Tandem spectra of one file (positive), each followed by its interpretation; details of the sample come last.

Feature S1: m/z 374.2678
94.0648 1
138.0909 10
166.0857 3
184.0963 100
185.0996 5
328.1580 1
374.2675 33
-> Best formula C23H35NO3 as [M+H]+; not identified further. Eluted at 286 s.
Peak formulas, by exact mass: 138.0909 = C8H12NO+ | 184.0963 = C9H14NO3+ | 374.2675 = C23H36NO3+ precursor

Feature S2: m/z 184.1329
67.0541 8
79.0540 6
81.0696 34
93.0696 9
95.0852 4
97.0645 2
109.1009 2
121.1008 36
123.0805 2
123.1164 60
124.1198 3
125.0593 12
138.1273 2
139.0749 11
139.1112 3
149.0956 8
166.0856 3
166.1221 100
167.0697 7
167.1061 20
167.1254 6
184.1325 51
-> Composition C10H18NO2+; not identified further. Estimated probability 1.00. Eluted at 177 s.
Peak formulas, by exact mass: 67.0541 = C5H7+ | 79.0540 = C6H7+ | 81.0696 = C6H9+ | 93.0696 = C7H9+ (C3H9NO2 lost) | 123.1164 = C9H15+ (CH3NO2 lost) | 125.0593 = C7H9O2+ (C3H9N lost) | 139.0749 = C8H11O2+ (C2H7N lost) | 149.0956 = C10H13O+ (H2O + NH3 lost) | 166.1221 = C10H16NO+ (H2O lost) | 167.1061 = C10H15O2+ (NH3 lost) | 184.1325 = C10H18NO2+ precursor

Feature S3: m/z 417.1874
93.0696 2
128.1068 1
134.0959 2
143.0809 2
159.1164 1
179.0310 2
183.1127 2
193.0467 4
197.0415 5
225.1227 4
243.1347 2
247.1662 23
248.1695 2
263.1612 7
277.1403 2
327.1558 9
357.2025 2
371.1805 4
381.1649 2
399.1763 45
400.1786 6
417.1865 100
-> Likely formula C21H30O7 ([M+Na]+, ion C21H30NaO7+). Estimated probability 0.94. Eluted at 257 s.
Peak formulas, by exact mass: 93.0696 = C7H9+ | 193.0467 = C8H10NaO4+ | 197.0415 = C7H10NaO5+ | 247.1662 = C14H24NaO2+ | 263.1612 = C14H24NaO3+ | 327.1558 = C18H24NaO4+ (C3H6O3 lost) | 399.1763 = C21H28NaO6+ (H2O lost) | 417.1865 = C21H30NaO7+ precursor

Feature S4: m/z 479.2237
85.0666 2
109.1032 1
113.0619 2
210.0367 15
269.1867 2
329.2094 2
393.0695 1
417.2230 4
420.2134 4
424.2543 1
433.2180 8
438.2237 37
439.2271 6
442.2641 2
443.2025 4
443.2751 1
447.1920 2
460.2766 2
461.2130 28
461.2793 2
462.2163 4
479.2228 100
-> Likely formula C23H36O9 ([M+Na]+, ion C23H36NaO9+). Estimated probability 0.91. Eluted at 291 s.
Peak formulas, by exact mass: 269.1867 = C17H26NaO+ | 329.2094 = C21H29O3+ | 417.2230 = C22H34NaO6+ (CH2O3 lost) | 420.2134 = C23H32O7+• | 433.2180 = C22H34NaO7+ (CH2O2 lost) | 438.2237 = C23H34O8+• | 461.2130 = C23H34NaO8+ (H2O lost) | 479.2228 = C23H36NaO9+ precursor

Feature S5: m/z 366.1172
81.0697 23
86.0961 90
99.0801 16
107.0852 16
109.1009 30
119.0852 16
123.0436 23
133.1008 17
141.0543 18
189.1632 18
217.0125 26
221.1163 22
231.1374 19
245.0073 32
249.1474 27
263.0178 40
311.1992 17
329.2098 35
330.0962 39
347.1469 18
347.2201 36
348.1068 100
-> Ion formula probably C17H20NO8+. Estimated probability 0.83. Eluted at 220 s.
Peak formulas, by exact mass: 81.0697 = C6H9+ | 86.0961 = C5H12N+ | 99.0801 = C6H11O+ | 107.0852 = C8H11+ | 109.1009 = C8H13+ | 119.0852 = C9H11+ | 123.0436 = C7H7O2+ | 133.1008 = C10H13+ | 141.0543 = C7H9O3+ | 221.1163 = C13H17O3+ | 231.1374 = C15H19O2+ | 263.0178 = C12H7O7+ | 330.0962 = C17H16NO6+ (2 H2O lost) | 348.1068 = C17H18NO7+ (H2O lost)

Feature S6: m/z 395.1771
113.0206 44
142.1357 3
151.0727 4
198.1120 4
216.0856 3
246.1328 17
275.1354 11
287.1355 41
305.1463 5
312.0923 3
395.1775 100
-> Composition C17H28N2NaO7+; not identified further. This ion alone may not settle the call. Estimated probability 0.94. Eluted at 129 s.
Peak formulas, by exact mass: 113.0206 = C3H6NaO3+ | 151.0727 = C7H12NaO2+ | 198.1120 = C10H16NO3+ | 216.0856 = C9H14NO5+ | 246.1328 = C11H20NO5+ | 275.1354 = C13H20N2NaO3+ | 287.1355 = C14H20N2NaO3+ | 305.1463 = C14H22N2NaO4+ (C3H6O3 lost) | 395.1775 = C17H28N2NaO7+ precursor

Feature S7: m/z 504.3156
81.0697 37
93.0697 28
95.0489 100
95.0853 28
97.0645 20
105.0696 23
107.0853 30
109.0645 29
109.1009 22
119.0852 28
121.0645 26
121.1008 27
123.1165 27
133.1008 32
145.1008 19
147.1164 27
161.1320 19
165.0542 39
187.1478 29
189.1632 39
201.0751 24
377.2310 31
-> Likely formula C25H42O9 ([M+NH4]+, ion C25H46NO9+). This ion alone may not settle the call. Estimated probability 0.92. Eluted at 316 s.
Peak formulas, by exact mass: 81.0697 = C6H9+ | 93.0697 = C7H9+ | 95.0489 = C6H7O+ | 95.0853 = C7H11+ | 97.0645 = C6H9O+ | 105.0696 = C8H9+ | 107.0853 = C8H11+ | 109.0645 = C7H9O+ | 109.1009 = C8H13+ | 119.0852 = C9H11+ | 121.0645 = C8H9O+ | 123.1165 = C9H15+ | 133.1008 = C10H13+ | 145.1008 = C11H13+ | 147.1164 = C11H15+ | 161.1320 = C12H17+ | 165.0542 = C9H9O3+ | 187.1478 = C14H19+ | 189.1632 = C14H21+ | 201.0751 = C9H13O5+ | 377.2310 = C22H33O5+

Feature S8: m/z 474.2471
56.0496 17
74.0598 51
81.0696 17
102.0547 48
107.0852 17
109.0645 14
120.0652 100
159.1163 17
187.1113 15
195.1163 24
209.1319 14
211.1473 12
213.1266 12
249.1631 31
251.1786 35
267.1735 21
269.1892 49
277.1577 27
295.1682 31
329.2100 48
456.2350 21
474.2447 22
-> Ion formula probably C26H36NO7+. Estimated probability 0.85. Eluted at 287 s.
Peak formulas, by exact mass: 56.0496 = C3H6N+ | 74.0598 = C3H8NO+ | 81.0696 = C6H9+ | 102.0547 = C4H8NO2+ | 107.0852 = C8H11+ | 109.0645 = C7H9O+ | 120.0652 = C4H10NO3+ | 159.1163 = C12H15+ | 187.1113 = C13H15O+ | 195.1163 = C15H15+ | 209.1319 = C16H17+ | 211.1473 = C16H19+ | 213.1266 = C15H17O+ | 249.1631 = C19H21+ | 251.1786 = C19H23+ | 267.1735 = C19H23O+ | 269.1892 = C19H25O+ | 277.1577 = C20H21O+ | 295.1682 = C20H23O2+ | 329.2100 = C21H29O3+ | 474.2447 = C26H36NO7+ precursor

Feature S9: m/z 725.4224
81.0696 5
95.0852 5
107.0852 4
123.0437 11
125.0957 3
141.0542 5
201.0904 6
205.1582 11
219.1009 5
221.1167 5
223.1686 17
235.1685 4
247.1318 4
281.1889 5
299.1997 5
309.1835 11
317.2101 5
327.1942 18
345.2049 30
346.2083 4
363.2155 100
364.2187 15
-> Composition C42H61O10+; not identified further. Estimated probability 0.92. Eluted at 287 s.
Peak formulas, by exact mass: 81.0696 = C6H9+ | 95.0852 = C7H11+ | 123.0437 = C7H7O2+ | 141.0542 = C7H9O3+ | 201.0904 = C13H13O2+ | 205.1582 = C14H21O+ | 219.1009 = C13H15O3+ | 221.1167 = C13H17O3+ | 223.1686 = C14H23O2+ | 281.1889 = C20H25O+ | 299.1997 = C20H27O2+ | 309.1835 = C21H25O2+ | 317.2101 = C20H29O3+ | 327.1942 = C21H27O3+ | 345.2049 = C21H29O4+ | 363.2155 = C21H31O5+

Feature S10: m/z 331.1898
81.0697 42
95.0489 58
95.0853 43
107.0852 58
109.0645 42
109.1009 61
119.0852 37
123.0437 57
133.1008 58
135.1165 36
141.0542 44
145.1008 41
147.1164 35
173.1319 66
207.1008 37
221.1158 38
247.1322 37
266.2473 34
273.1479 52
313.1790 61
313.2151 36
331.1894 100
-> Composition C20H27O4+; not identified further. Estimated probability 1.00. Eluted at 300 s.
Peak formulas, by exact mass: 81.0697 = C6H9+ | 95.0489 = C6H7O+ | 95.0853 = C7H11+ | 107.0852 = C8H11+ | 109.0645 = C7H9O+ | 109.1009 = C8H13+ | 119.0852 = C9H11+ | 123.0437 = C7H7O2+ | 133.1008 = C10H13+ | 135.1165 = C10H15+ | 141.0542 = C7H9O3+ | 145.1008 = C11H13+ | 147.1164 = C11H15+ | 173.1319 = C13H17+ | 207.1008 = C12H15O3+ | 221.1158 = C13H17O3+ | 247.1322 = C15H19O3+ (C5H8O lost) | 273.1479 = C17H21O3+ (C3H6O lost) | 313.1790 = C20H25O3+ (H2O lost) | 331.1894 = C20H27O4+ precursor

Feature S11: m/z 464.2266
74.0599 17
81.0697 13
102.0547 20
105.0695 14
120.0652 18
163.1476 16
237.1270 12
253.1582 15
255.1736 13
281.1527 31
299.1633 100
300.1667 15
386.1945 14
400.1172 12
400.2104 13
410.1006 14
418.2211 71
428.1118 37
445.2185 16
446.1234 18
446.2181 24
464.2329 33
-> Likely formula C24H33NO8 ([M+H]+, ion C24H34NO8+). Estimated probability 0.94. Eluted at 317 s.
Peak formulas, by exact mass: 74.0599 = C3H8NO+ | 81.0697 = C6H9+ | 102.0547 = C4H8NO2+ | 105.0695 = C8H9+ | 120.0652 = C4H10NO3+ | 163.1476 = C12H19+ | 237.1270 = C17H17O+ | 253.1582 = C18H21O+ | 255.1736 = C18H23O+ | 281.1527 = C19H21O2+ | 299.1633 = C19H23O3+ | 386.1945 = C22H28NO5+ (C2H6O3 lost) | 400.2104 = C23H30NO5+ (CH2O2 + H2O lost) | 418.2211 = C23H32NO6+ (CH2O2 lost)

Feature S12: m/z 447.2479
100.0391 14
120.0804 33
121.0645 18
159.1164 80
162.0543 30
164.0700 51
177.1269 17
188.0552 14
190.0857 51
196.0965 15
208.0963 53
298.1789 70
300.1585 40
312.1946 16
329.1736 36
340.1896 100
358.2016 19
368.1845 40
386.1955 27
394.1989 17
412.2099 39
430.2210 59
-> Likely formula C24H31NO6 ([M+NH4]+, ion C24H35N2O6+). Estimated probability 0.98. Eluted at 225 s.
Peak formulas, by exact mass: 100.0391 = C4H6NO2+ | 120.0804 = C8H10N+ | 121.0645 = C8H9O+ | 159.1164 = C12H15+ | 162.0543 = C9H8NO2+ | 164.0700 = C9H10NO2+ | 177.1269 = C12H17O+ | 188.0552 = C7H10NO5+ | 190.0857 = C11H12NO2+ | 196.0965 = C10H14NO3+ | 208.0963 = C11H14NO3+ | 298.1789 = C19H24NO2+ | 300.1585 = C18H22NO3+ | 312.1946 = C20H26NO2+ | 329.1736 = C20H25O4+ | 340.1896 = C21H26NO3+ | 358.2016 = C21H28NO4+ (C3H7NO2 lost) | 368.1845 = C22H26NO4+ (C2H9NO2 lost) | 386.1955 = C22H28NO5+ (C2H7NO lost) | 394.1989 = C24H28NO4+ (2 H2O + NH3 lost) | 412.2099 = C24H30NO5+ (H2O + NH3 lost) | 430.2210 = C24H32NO6+ (NH3 lost)

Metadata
Source: Alternaria
MS platform: Q Exactive
Study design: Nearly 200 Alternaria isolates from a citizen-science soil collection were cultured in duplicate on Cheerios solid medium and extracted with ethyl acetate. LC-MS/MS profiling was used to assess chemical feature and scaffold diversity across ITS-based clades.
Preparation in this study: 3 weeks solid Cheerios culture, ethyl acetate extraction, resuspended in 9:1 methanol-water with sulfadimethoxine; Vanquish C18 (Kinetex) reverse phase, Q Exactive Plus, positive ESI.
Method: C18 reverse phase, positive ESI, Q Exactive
Time: 3 weeks
Extract: ethyl acetate
Material: fungal culture extract
Study: Chemical and Genetic Fungal Diversity
Accession: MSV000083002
